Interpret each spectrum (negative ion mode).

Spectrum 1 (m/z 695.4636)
279.2314; 100.0 C18H31O2- / 152.9956; 59.6 C3H6O5P- / 433.2326; 48.2 / 278.2217; 43.0 / 280.2391; 36.7
ID: Level 3: PA 18:2_18:2 | C39H69O8P | [M-H]-. Chain lengths come from the fragments; sn-positions and double-bond positions are open. It comes off at 10.9 min. CE 30.

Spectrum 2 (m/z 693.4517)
279.2328; 100.0 C18H31O2- / 277.2175; 77.5 C18H29O2- / 152.9957; 25.5 C3H6O5P- / 413.2109; 25.0 C21H34O6P- / 415.2283; 21.8 / 693.4518; 19.1 C39H66O8P- precursor / 433.2378; 16.1 C21H38O7P- / 235.0874; 6.1
ID: [M-H]- of PA 18:2_18:3, C39H67O8P (rule-based lipid annotation). Double-bond positions are not determined. It comes off at 11.1 min. CE 30.

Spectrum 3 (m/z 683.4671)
277.2173; 100.0 C18H29O2- / 255.2323; 38.5 C16H31O2- / 683.4693; 7.8 C38H68O8P- precursor / 447.2479; 5.1 / 423.2484; 4.3 / 279.2286; 3.4
ID: Ion C38H68O8P-, likely [M-H]- of C38H69O8P; structure open. Class: Glycerophospholipids. It comes off at 11.1 min. CE 30.
Structure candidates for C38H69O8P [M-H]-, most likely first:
CCCCCC=CCC=CCC=CCCCCC(=O)OC(COC(=O)CCCCCCCCCCCCCCC)COP(=O)(O)OC (in silico), p=10%
CCC=CCC=CCC=CCCCCCCCC(=O)OCC(COP(=O)(O)OC)OC(=O)CCCCCCCCCCCCCCC (in silico), p=7%
something else, p=83%

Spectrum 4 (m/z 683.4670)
277.2177; 100.0 C18H29O2- / 255.2335; 38.5 C16H31O2- / 683.4717; 10.0 C38H68O8P- precursor / 423.2510; 8.2 C20H40O7P- / 279.2336; 3.0 / 253.2207; 2.8
ID: Ion C38H68O8P-, likely [M-H]- of C38H69O8P; structure open. Class: Glycerophospholipids. It comes off at 10.9 min. CE 30.
Structure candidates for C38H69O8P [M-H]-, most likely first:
CCCCCC=CCC=CCC=CCCCCC(=O)OC(COC(=O)CCCCCCCCCCCCCCC)COP(=O)(O)OC (in silico), p=10%
CCC=CCC=CCC=CCCCCCCCC(=O)OCC(COP(=O)(O)OC)OC(=O)CCCCCCCCCCCCCCC (in silico), p=7%
something else, p=83%

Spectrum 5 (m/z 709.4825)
279.2331; 100.0 C18H31O2- / 447.2498; 6.2 C22H40O7P- / 709.4805; 6.1 C40H70O8P- precursor / 280.2375; 2.5 / 110.9845; 2.0
ID: Ion C40H70O8P-, likely [M-H]- of C40H71O8P; structure open. It comes off at 11.1 min. CE 30.
Structure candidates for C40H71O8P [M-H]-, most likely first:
CCC=CCC=CCC=CCCCCCCCC(=O)OC(COC(=O)CCCCCCCC=CCCCCCCCC)COP(=O)(O)OC, p=25%
CCC=CCC=CCC=CCCCCCCCCCC(=O)OC(COC(=O)CCCCCCCC=CCCCCCC)COP(=O)(O)OC, p=7%
CCCCC=CCC=CCCCCCCCC(=O)OCC(COP(=O)(O)OCC)OC(=O)CCCCCCCC=CCC=CCCCCC, p=6%
CCCC=CCC=CCCCCCCCC(=O)OCC(COP(=O)(O)OCCC)OC(=O)CCCCCCCC=CCC=CCCCCC, p=4%
something else, p=58%

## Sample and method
Sample origin: Ipomoea batatas
Acquired on: Shimadzu LCMS-9030
Study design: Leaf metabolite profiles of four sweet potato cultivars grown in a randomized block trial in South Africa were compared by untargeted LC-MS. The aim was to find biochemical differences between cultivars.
Material: leaves
Extract: 80% methanol
Strain: Atacama
Method: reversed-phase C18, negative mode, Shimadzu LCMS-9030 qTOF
Sample: sample source: leaves Biological Replication
Data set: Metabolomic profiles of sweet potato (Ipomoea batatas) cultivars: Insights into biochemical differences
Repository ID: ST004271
